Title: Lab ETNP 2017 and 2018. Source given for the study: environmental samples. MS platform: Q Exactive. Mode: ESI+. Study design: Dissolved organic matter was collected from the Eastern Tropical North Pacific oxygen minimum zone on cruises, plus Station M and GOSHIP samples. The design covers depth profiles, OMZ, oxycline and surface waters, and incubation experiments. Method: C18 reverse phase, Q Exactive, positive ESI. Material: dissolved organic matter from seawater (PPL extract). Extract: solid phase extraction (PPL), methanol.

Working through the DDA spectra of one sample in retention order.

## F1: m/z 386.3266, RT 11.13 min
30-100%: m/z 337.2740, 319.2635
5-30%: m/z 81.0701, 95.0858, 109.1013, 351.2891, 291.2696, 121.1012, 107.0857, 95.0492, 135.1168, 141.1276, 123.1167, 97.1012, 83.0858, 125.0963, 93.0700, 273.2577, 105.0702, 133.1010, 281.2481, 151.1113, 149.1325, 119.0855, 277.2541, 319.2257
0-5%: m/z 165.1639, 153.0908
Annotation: The ion is C22H44NO4+. Likely class: Fatty Acyls.
Peaks: 81.0701 C6H9+; 83.0858 C6H11+; 93.0700 C7H9+; 95.0492 C6H7O+; 95.0858 C7H11+; 97.1012 C7H13+; 105.0702 C8H9+; 107.0857 C8H11+; 109.1013 C8H13+; 119.0855 C9H11+; 121.1012 C9H13+; 123.1167 C9H15+; 125.0963 C8H13O+; 133.1010 C10H13+; 135.1168 C10H15+; 141.1276 C9H17O+; 149.1325 C11H17+; 151.1113 C10H15O+; 153.0908 C9H13O2+; 165.1639 C12H21+; 273.2577 C20H33+; 281.2481 C18H33O2+; 319.2635 C21H35O2+; 337.2740 C21H37O3+; 351.2891 C22H39O3+

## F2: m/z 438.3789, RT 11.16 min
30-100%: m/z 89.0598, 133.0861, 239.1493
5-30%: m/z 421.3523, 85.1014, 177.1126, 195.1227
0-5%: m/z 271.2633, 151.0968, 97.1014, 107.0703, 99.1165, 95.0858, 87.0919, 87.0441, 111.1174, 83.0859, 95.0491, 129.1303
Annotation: C23H52NO6+; most likely C23H48O6 as [M+NH4]+. No structure assigned. Likely class: Organooxygen compounds.
Ranked candidates for C23H48O6 [M+NH4]+: 2-[2-[2-[2-(2-tridecoxyethoxy)ethoxy]ethoxy]ethoxy]ethanol, CCCCCCCCCCCCCOCCOCCOCCOCCOCCO (0.30); not listed (0.70)
Peaks: 85.1014 C6H13+; 97.1014 C7H13+; 151.0968 C6H15O4+; 195.1227 C8H19O5+; 239.1493 C10H23O6+; 421.3523 C23H49O6+

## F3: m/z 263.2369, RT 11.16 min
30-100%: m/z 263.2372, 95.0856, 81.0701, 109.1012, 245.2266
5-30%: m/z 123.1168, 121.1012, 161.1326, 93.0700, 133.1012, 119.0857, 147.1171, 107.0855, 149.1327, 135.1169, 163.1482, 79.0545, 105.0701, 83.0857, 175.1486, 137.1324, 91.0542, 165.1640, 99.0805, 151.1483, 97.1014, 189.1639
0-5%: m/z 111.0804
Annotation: The ion is C18H31O+.
Peaks: 79.0545 C6H7+; 81.0701 C6H9+; 83.0857 C6H11+; 91.0542 C7H7+; 93.0700 C7H9+; 95.0856 C7H11+; 97.1014 C7H13+; 99.0805 C6H11O+; 105.0701 C8H9+; 107.0855 C8H11+; 109.1012 C8H13+; 111.0804 C7H11O+; 119.0857 C9H11+; 121.1012 C9H13+; 123.1168 C9H15+; 133.1012 C10H13+; 135.1169 C10H15+; 137.1324 C10H17+; 147.1171 C11H15+; 149.1327 C11H17+; 151.1483 C11H19+; 161.1326 C12H17+; 163.1482 C12H19+; 165.1640 C12H21+; 175.1486 C13H19+; 189.1639 C14H21+; 245.2266 C18H29+; 263.2372 C18H31O+ precursor

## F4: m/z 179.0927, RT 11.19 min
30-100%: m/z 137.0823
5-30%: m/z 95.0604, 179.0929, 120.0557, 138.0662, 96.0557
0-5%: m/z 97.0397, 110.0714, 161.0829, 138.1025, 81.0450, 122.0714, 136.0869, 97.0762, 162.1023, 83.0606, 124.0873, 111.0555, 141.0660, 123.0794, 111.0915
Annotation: The ion is C8H11N4O+.
Peaks: 95.0604 C5H7N2+; 96.0557 C4H6N3+; 97.0397 C4H5N2O+; 120.0557 C6H6N3+; 137.0823 C6H9N4+; 138.0662 C6H8N3O+; 179.0929 C8H11N4O+ precursor

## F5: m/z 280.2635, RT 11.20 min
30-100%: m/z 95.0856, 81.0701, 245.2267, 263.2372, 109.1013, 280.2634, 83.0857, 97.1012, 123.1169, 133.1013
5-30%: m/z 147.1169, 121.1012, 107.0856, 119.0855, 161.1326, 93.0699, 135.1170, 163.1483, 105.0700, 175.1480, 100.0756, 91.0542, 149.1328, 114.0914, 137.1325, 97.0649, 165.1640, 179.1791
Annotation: The ion is C18H34NO+.
Peaks: 81.0701 C6H9+; 83.0857 C6H11+; 91.0542 C7H7+; 93.0699 C7H9+; 95.0856 C7H11+; 97.0649 C6H9O+; 97.1012 C7H13+; 100.0756 C5H10NO+; 105.0700 C8H9+; 107.0856 C8H11+; 109.1013 C8H13+; 114.0914 C6H12NO+; 119.0855 C9H11+; 121.1012 C9H13+; 123.1169 C9H15+; 133.1013 C10H13+; 135.1170 C10H15+; 137.1325 C10H17+; 147.1169 C11H15+; 149.1328 C11H17+; 163.1483 C12H19+; 165.1640 C12H21+; 179.1791 C13H23+; 245.2267 C18H29+; 263.2372 C18H31O+; 280.2634 C18H34NO+ precursor

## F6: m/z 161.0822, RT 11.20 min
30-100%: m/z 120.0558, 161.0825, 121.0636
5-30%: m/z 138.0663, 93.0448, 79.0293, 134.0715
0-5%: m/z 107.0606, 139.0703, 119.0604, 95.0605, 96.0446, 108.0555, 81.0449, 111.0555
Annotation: The ion is C8H9N4+.
Peaks: 79.0293 C4H3N2+; 93.0448 C5H5N2+; 120.0558 C6H6N3+; 121.0636 C6H7N3+•; 134.0715 C7H8N3+; 161.0825 C8H9N4+ precursor

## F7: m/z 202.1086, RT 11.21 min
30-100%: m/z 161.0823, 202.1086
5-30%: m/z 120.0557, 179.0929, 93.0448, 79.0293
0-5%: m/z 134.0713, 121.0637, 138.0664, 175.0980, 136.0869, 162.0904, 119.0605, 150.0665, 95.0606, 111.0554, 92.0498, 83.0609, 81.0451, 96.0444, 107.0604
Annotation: The ion is C10H12N5+.
Peaks: 79.0293 C4H3N2+; 93.0448 C5H5N2+; 120.0557 C6H6N3+; 134.0713 C7H8N3+; 161.0823 C8H9N4+; 202.1086 C10H12N5+ precursor

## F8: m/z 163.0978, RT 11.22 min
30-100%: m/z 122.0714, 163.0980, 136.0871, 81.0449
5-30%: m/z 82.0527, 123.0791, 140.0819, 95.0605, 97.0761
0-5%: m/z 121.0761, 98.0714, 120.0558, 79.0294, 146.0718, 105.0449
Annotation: The ion is C8H11N4+.
Peaks: 81.0449 C4H5N2+; 95.0605 C5H7N2+; 97.0761 C5H9N2+; 122.0714 C6H8N3+; 123.0791 C6H9N3+•; 136.0871 C7H10N3+; 163.0980 C8H11N4+ precursor

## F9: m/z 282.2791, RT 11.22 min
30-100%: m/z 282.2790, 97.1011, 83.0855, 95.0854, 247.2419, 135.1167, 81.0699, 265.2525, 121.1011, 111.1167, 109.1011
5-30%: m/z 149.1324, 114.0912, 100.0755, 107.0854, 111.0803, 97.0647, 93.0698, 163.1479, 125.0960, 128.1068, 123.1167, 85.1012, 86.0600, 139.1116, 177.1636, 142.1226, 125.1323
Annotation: The ion is C18H36NO+.
Peaks: 81.0699 C6H9+; 83.0855 C6H11+; 85.1012 C6H13+; 86.0600 C4H8NO+; 93.0698 C7H9+; 95.0854 C7H11+; 97.0647 C6H9O+; 97.1011 C7H13+; 100.0755 C5H10NO+; 107.0854 C8H11+; 109.1011 C8H13+; 111.0803 C7H11O+; 111.1167 C8H15+; 114.0912 C6H12NO+; 121.1011 C9H13+; 123.1167 C9H15+; 125.0960 C8H13O+; 125.1323 C9H17+; 128.1068 C7H14NO+; 135.1167 C10H15+; 139.1116 C9H15O+; 142.1226 C8H16NO+; 149.1324 C11H17+; 247.2419 C18H31+; 265.2525 C18H33O+; 282.2790 C18H36NO+ precursor

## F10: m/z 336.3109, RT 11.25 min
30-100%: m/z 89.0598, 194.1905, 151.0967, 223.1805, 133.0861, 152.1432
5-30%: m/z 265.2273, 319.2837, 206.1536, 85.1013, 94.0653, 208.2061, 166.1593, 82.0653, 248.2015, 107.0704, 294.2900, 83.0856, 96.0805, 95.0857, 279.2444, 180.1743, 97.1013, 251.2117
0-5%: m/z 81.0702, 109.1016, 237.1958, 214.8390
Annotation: The ion is C18H42NO4+.
Peaks: 81.0702 C6H9+; 83.0856 C6H11+; 85.1013 C6H13+; 95.0857 C7H11+; 97.1013 C7H13+; 107.0704 C4H11O3+; 109.1016 C8H13+; 151.0967 C6H15O4+; 152.1432 C10H18N+; 166.1593 C11H20N+; 180.1743 C12H22N+; 319.2837 C18H39O4+

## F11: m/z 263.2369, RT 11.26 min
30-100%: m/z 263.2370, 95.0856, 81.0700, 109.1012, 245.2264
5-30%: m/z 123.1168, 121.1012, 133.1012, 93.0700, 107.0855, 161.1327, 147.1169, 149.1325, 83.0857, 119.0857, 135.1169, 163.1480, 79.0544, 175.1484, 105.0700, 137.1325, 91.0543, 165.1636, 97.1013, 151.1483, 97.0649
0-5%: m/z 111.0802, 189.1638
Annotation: The ion is C18H31O+.
Peaks: 79.0544 C6H7+; 81.0700 C6H9+; 83.0857 C6H11+; 91.0543 C7H7+; 93.0700 C7H9+; 95.0856 C7H11+; 97.0649 C6H9O+; 97.1013 C7H13+; 105.0700 C8H9+; 107.0855 C8H11+; 109.1012 C8H13+; 111.0802 C7H11O+; 119.0857 C9H11+; 121.1012 C9H13+; 123.1168 C9H15+; 133.1012 C10H13+; 135.1169 C10H15+; 137.1325 C10H17+; 147.1169 C11H15+; 149.1325 C11H17+; 151.1483 C11H19+; 161.1327 C12H17+; 163.1480 C12H19+; 165.1636 C12H21+; 175.1484 C13H19+; 189.1638 C14H21+; 245.2264 C18H29+; 263.2370 C18H31O+ precursor

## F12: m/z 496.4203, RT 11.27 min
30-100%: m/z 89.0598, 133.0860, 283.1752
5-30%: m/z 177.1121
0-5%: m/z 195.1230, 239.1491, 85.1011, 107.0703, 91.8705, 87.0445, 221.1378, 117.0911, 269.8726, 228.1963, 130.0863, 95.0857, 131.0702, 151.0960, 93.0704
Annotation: C26H58NO7+; most likely C26H54O7 as [M+NH4]+. No structure assigned.
Ranked candidates for C26H54O7 [M+NH4]+: 3,6,9,12,15,18-Hexaoxadotriacontan-1-ol, CCCCCCCCCCCCCCOCCOCCOCCOCCOCCOCCO (0.30); CCCCCCCCCCCCC(C)OCCOCCOCCOCCOCCOCCO (in silico) (0.07); not listed (0.63)
Peaks: 195.1230 C8H19O5+; 283.1752 C12H27O7+

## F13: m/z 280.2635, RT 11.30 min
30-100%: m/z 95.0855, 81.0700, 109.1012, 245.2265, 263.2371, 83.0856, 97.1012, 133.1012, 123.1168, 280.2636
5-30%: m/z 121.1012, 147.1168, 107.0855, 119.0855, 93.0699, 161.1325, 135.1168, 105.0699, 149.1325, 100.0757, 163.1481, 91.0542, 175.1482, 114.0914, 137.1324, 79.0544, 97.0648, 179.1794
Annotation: The ion is C18H34NO+.
Peaks: 79.0544 C6H7+; 81.0700 C6H9+; 83.0856 C6H11+; 91.0542 C7H7+; 93.0699 C7H9+; 95.0855 C7H11+; 97.0648 C6H9O+; 97.1012 C7H13+; 100.0757 C5H10NO+; 105.0699 C8H9+; 107.0855 C8H11+; 109.1012 C8H13+; 114.0914 C6H12NO+; 119.0855 C9H11+; 121.1012 C9H13+; 123.1168 C9H15+; 133.1012 C10H13+; 135.1168 C10H15+; 137.1324 C10H17+; 147.1168 C11H15+; 149.1325 C11H17+; 163.1481 C12H19+; 179.1794 C13H23+; 245.2265 C18H29+; 263.2371 C18H31O+; 280.2636 C18H34NO+ precursor

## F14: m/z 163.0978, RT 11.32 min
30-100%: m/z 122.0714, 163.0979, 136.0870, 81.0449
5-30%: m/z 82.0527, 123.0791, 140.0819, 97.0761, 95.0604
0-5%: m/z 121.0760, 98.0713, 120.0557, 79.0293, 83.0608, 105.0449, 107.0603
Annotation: The ion is C8H11N4+.
Peaks: 81.0449 C4H5N2+; 95.0604 C5H7N2+; 97.0761 C5H9N2+; 122.0714 C6H8N3+; 123.0791 C6H9N3+•; 136.0870 C7H10N3+; 163.0979 C8H11N4+ precursor

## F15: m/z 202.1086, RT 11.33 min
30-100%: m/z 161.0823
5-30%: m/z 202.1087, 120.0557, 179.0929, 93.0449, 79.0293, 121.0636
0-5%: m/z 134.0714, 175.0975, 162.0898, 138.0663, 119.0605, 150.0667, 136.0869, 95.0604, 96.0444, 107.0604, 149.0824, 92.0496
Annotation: The ion is C10H12N5+.
Peaks: 79.0293 C4H3N2+; 93.0449 C5H5N2+; 120.0557 C6H6N3+; 134.0714 C7H8N3+; 161.0823 C8H9N4+; 202.1087 C10H12N5+ precursor

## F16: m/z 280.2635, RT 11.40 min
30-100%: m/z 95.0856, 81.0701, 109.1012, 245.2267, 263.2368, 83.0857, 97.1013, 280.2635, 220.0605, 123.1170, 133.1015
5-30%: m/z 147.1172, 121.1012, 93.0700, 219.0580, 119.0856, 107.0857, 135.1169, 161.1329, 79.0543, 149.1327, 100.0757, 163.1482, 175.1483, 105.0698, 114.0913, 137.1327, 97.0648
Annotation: The ion is C18H34NO+.
Peaks: 79.0543 C6H7+; 81.0701 C6H9+; 83.0857 C6H11+; 93.0700 C7H9+; 95.0856 C7H11+; 97.0648 C6H9O+; 97.1013 C7H13+; 100.0757 C5H10NO+; 105.0698 C8H9+; 107.0857 C8H11+; 109.1012 C8H13+; 114.0913 C6H12NO+; 119.0856 C9H11+; 121.1012 C9H13+; 123.1170 C9H15+; 133.1015 C10H13+; 135.1169 C10H15+; 137.1327 C10H17+; 147.1172 C11H15+; 149.1327 C11H17+; 163.1482 C12H19+; 245.2267 C18H29+; 263.2368 C18H31O+; 280.2635 C18H34NO+ precursor

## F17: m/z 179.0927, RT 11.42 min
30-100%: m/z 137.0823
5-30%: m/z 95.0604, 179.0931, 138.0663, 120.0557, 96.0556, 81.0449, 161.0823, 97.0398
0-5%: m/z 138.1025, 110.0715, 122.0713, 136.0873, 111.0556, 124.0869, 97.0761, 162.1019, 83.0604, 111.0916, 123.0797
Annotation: The ion is C8H11N4O+.
Peaks: 81.0449 C4H5N2+; 95.0604 C5H7N2+; 96.0556 C4H6N3+; 97.0398 C4H5N2O+; 120.0557 C6H6N3+; 137.0823 C6H9N4+; 138.0663 C6H8N3O+; 161.0823 C8H9N4+; 179.0931 C8H11N4O+ precursor

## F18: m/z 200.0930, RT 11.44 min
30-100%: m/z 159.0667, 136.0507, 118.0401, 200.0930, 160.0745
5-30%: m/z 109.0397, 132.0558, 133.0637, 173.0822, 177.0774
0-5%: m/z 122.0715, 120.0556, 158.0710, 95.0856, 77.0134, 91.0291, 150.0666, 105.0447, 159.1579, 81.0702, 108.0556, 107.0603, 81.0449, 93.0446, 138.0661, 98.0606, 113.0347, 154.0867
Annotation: The ion is C10H10N5+.
Peaks: 118.0401 C6H4N3+; 132.0558 C7H6N3+; 159.0667 C8H7N4+; 160.0745 C8H8N4+•; 173.0822 C9H9N4+; 200.0930 C10H10N5+ precursor

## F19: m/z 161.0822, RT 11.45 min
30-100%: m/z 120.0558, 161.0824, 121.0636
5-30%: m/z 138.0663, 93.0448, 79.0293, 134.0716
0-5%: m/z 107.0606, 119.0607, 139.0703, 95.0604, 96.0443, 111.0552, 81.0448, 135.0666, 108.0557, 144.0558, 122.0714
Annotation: The ion is C8H9N4+.
Peaks: 79.0293 C4H3N2+; 93.0448 C5H5N2+; 120.0558 C6H6N3+; 121.0636 C6H7N3+•; 134.0716 C7H8N3+; 161.0824 C8H9N4+ precursor

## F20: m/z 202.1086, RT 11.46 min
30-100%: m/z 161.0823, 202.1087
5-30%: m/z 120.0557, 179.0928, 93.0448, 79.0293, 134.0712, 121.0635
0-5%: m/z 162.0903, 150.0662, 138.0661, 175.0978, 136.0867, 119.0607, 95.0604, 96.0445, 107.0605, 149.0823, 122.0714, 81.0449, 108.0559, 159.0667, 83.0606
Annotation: The ion is C10H12N5+.
Peaks: 79.0293 C4H3N2+; 93.0448 C5H5N2+; 120.0557 C6H6N3+; 134.0712 C7H8N3+; 161.0823 C8H9N4+; 202.1087 C10H12N5+ precursor

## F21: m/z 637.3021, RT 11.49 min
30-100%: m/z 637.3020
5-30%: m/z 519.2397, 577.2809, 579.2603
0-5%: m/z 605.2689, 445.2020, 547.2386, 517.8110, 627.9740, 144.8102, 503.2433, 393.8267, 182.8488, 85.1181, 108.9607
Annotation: Unassigned.

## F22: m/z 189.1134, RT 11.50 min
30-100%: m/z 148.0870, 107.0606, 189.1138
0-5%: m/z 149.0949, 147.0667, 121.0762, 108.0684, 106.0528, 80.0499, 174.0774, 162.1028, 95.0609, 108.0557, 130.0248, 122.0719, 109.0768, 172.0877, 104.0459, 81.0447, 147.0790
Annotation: The ion is C10H13N4+.
Peaks: 107.0606 C6H7N2+; 148.0870 C8H10N3+; 189.1138 C10H13N4+ precursor
